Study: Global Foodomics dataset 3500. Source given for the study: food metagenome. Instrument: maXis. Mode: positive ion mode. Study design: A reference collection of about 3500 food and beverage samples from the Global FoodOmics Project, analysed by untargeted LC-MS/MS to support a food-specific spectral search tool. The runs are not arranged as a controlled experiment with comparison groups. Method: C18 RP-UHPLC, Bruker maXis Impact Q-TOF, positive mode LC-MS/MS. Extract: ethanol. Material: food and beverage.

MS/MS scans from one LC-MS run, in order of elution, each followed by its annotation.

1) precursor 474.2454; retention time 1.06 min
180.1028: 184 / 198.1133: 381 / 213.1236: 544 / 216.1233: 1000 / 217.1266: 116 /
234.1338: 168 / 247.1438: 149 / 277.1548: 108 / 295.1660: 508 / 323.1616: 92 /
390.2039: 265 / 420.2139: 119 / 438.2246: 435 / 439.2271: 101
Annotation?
Likely formula C21H35N3O9 ([M+H]+, ion C21H36N3O9+).
Peak assignments: 180.1028: C10H14NO2+; 198.1133: C10H16NO3+; 213.1236: C10H17N2O3+; 216.1233: C10H18NO4+; 234.1338: C10H20NO5+; 247.1438: C14H19N2O2+; 277.1548: C15H21N2O3+ (C6H15NO6 lost); 295.1660: C15H23N2O4+ (C6H13NO5 lost); 323.1616: C16H23N2O5+ (C5H13NO4 lost); 390.2039: C20H28N3O5+ (CH8O4 lost); 420.2139: C21H30N3O6+ (3 H2O lost); 438.2246: C21H32N3O7+ (2 H2O lost)
Chance of each structure for C21H35N3O9 [M+H]+: 0.21 CC(C)C(NCC(=O)C(O)C(O)C(O)CO)C(=O)N1CCCC1C(=O)N1CCCC1C(=O)O (in silico); 0.79 other

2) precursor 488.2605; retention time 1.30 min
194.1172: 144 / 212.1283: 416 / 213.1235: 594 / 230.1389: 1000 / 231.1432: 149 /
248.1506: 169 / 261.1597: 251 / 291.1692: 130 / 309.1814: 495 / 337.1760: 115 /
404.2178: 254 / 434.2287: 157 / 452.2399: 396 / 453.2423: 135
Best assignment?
Likely formula C22H37N3O9 ([M+H]+, ion C22H38N3O9+).
Peak assignments: 194.1172: C11H16NO2+; 212.1283: C11H18NO3+; 213.1235: C10H17N2O3+; 230.1389: C11H20NO4+; 248.1506: C11H22NO5+; 261.1597: C15H21N2O2+; 309.1814: C16H25N2O4+ (C6H13NO5 lost); 337.1760: C17H25N2O5+ (C5H13NO4 lost); 434.2287: C22H32N3O6+ (3 H2O lost); 452.2399: C22H34N3O7+ (2 H2O lost)
Chance of each structure for C22H37N3O9 [M+H]+: 0.10 CC(C)CC(NCC(=O)C(O)C(O)C(O)CO)C(=O)N1CCCC1C(=O)N1CCCC1C(=O)O (in silico); 0.06 CCC(C)C(NCC(=O)C(O)C(O)C(O)CO)C(=O)N1CCCC1C(=O)N1CCCC1C(=O)O (in silico); 0.84 other

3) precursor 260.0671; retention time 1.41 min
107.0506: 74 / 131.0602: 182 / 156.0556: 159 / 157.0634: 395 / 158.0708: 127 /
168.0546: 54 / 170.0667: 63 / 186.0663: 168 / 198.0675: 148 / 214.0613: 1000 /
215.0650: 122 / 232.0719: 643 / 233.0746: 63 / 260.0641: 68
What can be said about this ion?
Likely formula C12H9N3O4 ([M+H]+, ion C12H10N3O4+).
Peak assignments: 131.0602: C8H7N2+ (C4H3NO4 lost); 156.0556: C9H6N3+ (C3H4O4 lost); 157.0634: C9H7N3+•; 158.0708: C9H8N3+ (C3H2O4 lost); 186.0663: C10H8N3O+ (C2H2O3 lost); 198.0675: C11H8N3O+ (CH2O3 lost); 214.0613: C11H8N3O2+ (CH2O2 lost); 232.0719: C11H10N3O3+ (CO lost)

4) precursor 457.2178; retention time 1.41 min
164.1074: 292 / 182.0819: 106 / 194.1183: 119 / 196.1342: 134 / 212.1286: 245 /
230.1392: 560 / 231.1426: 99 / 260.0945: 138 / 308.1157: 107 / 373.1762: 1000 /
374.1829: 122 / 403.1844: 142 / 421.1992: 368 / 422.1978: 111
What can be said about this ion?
Likely formula C21H32N2O9 ([M+H]+, ion C21H33N2O9+). Likely class: Carboxylic acids and derivatives.
Peak assignments: 164.1074: C10H14NO+; 182.0819: C9H12NO3+; 194.1183: C11H16NO2+; 196.1342: C11H18NO2+; 212.1286: C11H18NO3+; 230.1392: C11H20NO4+; 308.1157: C18H16N2O3+•; 373.1762: C20H25N2O5+ (CH8O4 lost); 374.1829: C17H28NO8+ (C4H5NO lost); 403.1844: C18H29NO9+•; 421.1992: C21H29N2O7+ (2 H2O lost)

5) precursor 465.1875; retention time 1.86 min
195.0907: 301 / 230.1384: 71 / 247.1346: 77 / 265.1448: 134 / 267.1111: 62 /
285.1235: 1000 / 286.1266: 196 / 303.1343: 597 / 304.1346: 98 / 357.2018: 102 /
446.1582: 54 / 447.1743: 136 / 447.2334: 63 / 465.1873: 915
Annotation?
Likely formula C22H28N2O9 ([M+H]+, ion C22H29N2O9+). Likely class: Harmala alkaloids.
Peak assignments: 230.1384: C11H20NO4+; 265.1448: C15H21O4+; 285.1235: C16H17N2O3+ (C6H12O6 lost); 303.1343: C16H19N2O4+ (C6H10O5 lost); 304.1346: C20H18NO2+ (C2H11NO7 lost)

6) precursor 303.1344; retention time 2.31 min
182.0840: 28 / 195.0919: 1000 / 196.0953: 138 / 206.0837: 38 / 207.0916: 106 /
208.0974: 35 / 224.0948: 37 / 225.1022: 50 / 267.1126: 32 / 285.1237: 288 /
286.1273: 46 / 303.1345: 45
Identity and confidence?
The ion is C16H19N2O4+. Likely class: Harmala alkaloids.
Peak assignments: 195.0919: C13H11N2+ (C3H8O4 lost); 207.0916: C14H11N2+ (C2H8O4 lost); 225.1022: C14H13N2O+ (C2H6O3 lost); 285.1237: C16H17N2O3+ (H2O lost); 303.1345: precursor

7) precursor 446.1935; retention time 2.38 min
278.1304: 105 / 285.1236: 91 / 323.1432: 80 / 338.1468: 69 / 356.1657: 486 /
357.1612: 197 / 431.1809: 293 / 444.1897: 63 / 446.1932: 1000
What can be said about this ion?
Unknown.

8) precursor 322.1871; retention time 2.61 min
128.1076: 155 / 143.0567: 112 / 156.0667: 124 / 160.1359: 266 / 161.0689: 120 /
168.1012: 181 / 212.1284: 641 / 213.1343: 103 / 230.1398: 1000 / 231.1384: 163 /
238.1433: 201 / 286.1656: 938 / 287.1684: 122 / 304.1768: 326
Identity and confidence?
Likely formula C14H27NO7 ([M+H]+, ion C14H28NO7+). Likely class: Carboxylic acids and derivatives.
Peak assignments: 128.1076: C7H14NO+ (C7H14O6 lost); 156.0667: C7H10NO3+ (C7H18O4 lost); 212.1284: C11H18NO3+ (C3H10O4 lost); 230.1398: C11H20NO4+ (C3H8O3 lost); 286.1656: C14H24NO5+ (2 H2O lost); 304.1768: C14H26NO6+ (H2O lost)
Chance of each structure for C14H27NO7 [M+H]+: 0.10 CCOC(=O)C(CC(C)C)NCC(=O)C(O)C(O)C(O)CO (in silico); 0.90 other

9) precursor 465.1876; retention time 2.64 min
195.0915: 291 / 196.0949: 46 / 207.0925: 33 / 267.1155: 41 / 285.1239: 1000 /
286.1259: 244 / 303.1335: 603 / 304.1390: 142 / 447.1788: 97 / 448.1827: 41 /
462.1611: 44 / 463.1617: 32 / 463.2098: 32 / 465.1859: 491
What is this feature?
Likely formula C22H28N2O9 ([M+H]+, ion C22H29N2O9+). Likely class: Harmala alkaloids.
Peak assignments: 195.0915: C13H11N2+; 285.1239: C16H17N2O3+ (C6H12O6 lost); 465.1859: precursor

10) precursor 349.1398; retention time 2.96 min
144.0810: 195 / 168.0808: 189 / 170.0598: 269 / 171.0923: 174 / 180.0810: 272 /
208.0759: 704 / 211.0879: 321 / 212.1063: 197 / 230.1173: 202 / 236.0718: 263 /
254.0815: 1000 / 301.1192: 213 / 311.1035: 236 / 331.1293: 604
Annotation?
Likely formula C17H20N2O6 ([M+H]+, ion C17H21N2O6+).
Peak assignments: 144.0810: C10H10N+; 168.0808: C12H10N+ (C5H11NO6 lost); 170.0598: C11H8NO+ (C6H13NO5 lost); 171.0923: C11H11N2+ (C6H10O6 lost); 180.0810: C13H10N+ (C4H11NO6 lost); 208.0759: C14H10NO+ (C3H11NO5 lost); 211.0879: C13H11N2O+ (C4H10O5 lost); 230.1173: C14H16NO2+ (C3H5NO4 lost); 236.0718: C15H10NO2+ (C2H11NO4 lost); 254.0815: C15H12NO3+ (C2H9NO3 lost); 301.1192: C16H17N2O4+ (CH4O2 lost); 331.1293: C17H19N2O5+ (H2O lost)

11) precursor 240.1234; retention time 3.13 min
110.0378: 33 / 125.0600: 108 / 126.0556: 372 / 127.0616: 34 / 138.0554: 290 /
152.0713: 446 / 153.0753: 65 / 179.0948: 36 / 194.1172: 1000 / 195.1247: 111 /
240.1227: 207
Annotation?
Likely formula C12H17NO4 ([M+H]+, ion C12H18NO4+). Likely class: Carboxylic acids and derivatives.
Peak assignments: 125.0600: C7H9O2+ (C5H9NO2 lost); 126.0556: C6H8NO2+ (C6H10O2 lost); 138.0554: C7H8NO2+ (C5H10O2 lost); 152.0713: C8H10NO2+ (C4H8O2 lost); 194.1172: C11H16NO2+ (CH2O2 lost); 240.1227: precursor
Chance of each structure for C12H17NO4 [M+H]+: 0.14 Cc1c(O)c(=O)ccn1C(CC(C)C)C(=O)O; 0.10 Cc1cc(O)cc(=O)n1C(CC(C)C)C(=O)O; 0.04 CCC(C)C(C(=O)O)n1ccc(=O)c(O)c1C; 0.72 other

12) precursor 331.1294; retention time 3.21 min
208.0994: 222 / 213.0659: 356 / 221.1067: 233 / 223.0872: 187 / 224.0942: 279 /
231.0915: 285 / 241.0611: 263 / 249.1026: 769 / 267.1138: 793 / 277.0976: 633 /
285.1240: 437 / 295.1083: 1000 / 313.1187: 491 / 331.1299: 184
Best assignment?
Likely formula C17H18N2O5 ([M+H]+, ion C17H19N2O5+). Likely class: Harmala alkaloids.
Peak assignments: 208.0994: C14H12N2+•; 213.0659: C12H9N2O2+ (C5H10O3 lost); 223.0872: C14H11N2O+ (C3H8O4 lost); 224.0942: C14H12N2O+•; 231.0915: C16H11N2+ (CH8O5 lost); 241.0611: C13H9N2O3+ (C4H10O2 lost); 249.1026: C16H13N2O+ (CH6O4 lost); 267.1138: C16H15N2O2+ (CH2O2 + H2O lost); 277.0976: C17H13N2O2+ (3 H2O lost); 285.1240: C16H17N2O3+ (CH2O2 lost); 295.1083: C17H15N2O3+ (2 H2O lost); 313.1187: C17H17N2O4+ (H2O lost); 331.1299: precursor
